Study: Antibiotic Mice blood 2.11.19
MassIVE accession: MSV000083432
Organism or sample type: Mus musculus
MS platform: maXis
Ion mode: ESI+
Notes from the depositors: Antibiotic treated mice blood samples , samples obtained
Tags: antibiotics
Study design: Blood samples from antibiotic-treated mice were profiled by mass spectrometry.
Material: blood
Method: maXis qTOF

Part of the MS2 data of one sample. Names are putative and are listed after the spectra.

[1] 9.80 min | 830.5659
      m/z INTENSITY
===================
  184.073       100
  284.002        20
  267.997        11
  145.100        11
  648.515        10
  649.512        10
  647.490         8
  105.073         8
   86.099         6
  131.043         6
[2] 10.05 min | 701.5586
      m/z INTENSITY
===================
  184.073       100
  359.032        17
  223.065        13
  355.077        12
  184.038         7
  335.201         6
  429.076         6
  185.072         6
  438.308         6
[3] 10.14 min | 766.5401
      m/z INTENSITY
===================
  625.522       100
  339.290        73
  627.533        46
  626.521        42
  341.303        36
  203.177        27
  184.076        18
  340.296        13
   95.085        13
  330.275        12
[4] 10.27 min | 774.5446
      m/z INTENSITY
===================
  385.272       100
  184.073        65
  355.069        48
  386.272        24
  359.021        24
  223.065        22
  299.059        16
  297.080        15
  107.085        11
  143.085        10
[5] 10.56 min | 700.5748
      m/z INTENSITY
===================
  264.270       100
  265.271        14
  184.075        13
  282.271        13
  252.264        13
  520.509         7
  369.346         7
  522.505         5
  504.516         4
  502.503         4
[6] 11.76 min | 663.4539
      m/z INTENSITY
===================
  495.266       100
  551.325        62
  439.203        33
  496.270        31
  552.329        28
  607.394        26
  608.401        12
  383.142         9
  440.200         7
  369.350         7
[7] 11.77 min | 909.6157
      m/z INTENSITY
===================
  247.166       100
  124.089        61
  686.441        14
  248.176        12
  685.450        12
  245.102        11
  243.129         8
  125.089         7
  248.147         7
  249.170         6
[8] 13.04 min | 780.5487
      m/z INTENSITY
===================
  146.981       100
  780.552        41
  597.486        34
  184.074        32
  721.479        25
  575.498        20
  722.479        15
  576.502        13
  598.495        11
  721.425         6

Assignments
1 (830.5659): [M+H]+ of PC 40:8, C48H80NO8P (rule-based lipid annotation).
Annotated peaks: m/z 145.100 C11H13+
2 (701.5586): sphingomyelin; SM 34:2;O2; C39H77N2O6P; [M+H]+.
Annotated peaks: m/z 335.201 C23H27O2+; m/z 184.038 C11H6NO2+
3 (766.5401): The ion is C43H77NO8P+. Class: Glycerophospholipids.
Annotated peaks: m/z 627.533 C41H71O4+; m/z 626.521 C37H73NO4P+; m/z 625.522 C41H69O4+; m/z 341.303 C21H41O3+; m/z 339.290 C21H39O3+; m/z 95.085 C7H11+
4 (774.5446): The ion is C45H77NO7P+. Class: Glycerophospholipids.
Annotated peaks: m/z 143.085 C11H11+; m/z 107.085 C8H11+
5 (700.5748): Head-group and chain ions give hexosylceramide: HexCer 18:1;O2/16:0, C40H77NO8, [M+H]+.
Annotated peaks: m/z 522.505 C37H64N+; m/z 520.509 C34H66NO2+; m/z 504.516 C34H66NO+; m/z 264.270 C18H34N+
6 (663.4539): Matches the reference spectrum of Tris(2,4-di-tert-butylphenyl)phosphate. Formula C42H63O4P, ion [M+H]+, structure CC(C)(C)c1ccc(OP(=O)(Oc2ccc(C(C)(C)C)cc2C(C)(C)C)Oc2ccc(C(C)(C)C)cc2C(C)(C)C)c(C(C)(C)C)c1.
Annotated peaks: m/z 607.394 C38H56O4P+ (loss of C4H8); m/z 551.325 C34H48O4P+; m/z 495.266 C30H40O4P+; m/z 439.203 C26H32O4P+; m/z 383.142 C22H24O4P+
7 (909.6157): Unknown.
8 (780.5487): Likely formula C42H80NO8P ([M+Na]+, ion C42H80NNaO8P+).
Annotated peaks: m/z 780.552 precursor; m/z 721.479 C39H71NaO8P+ (loss of C3H9N); m/z 146.981 C2H5NaO4P+
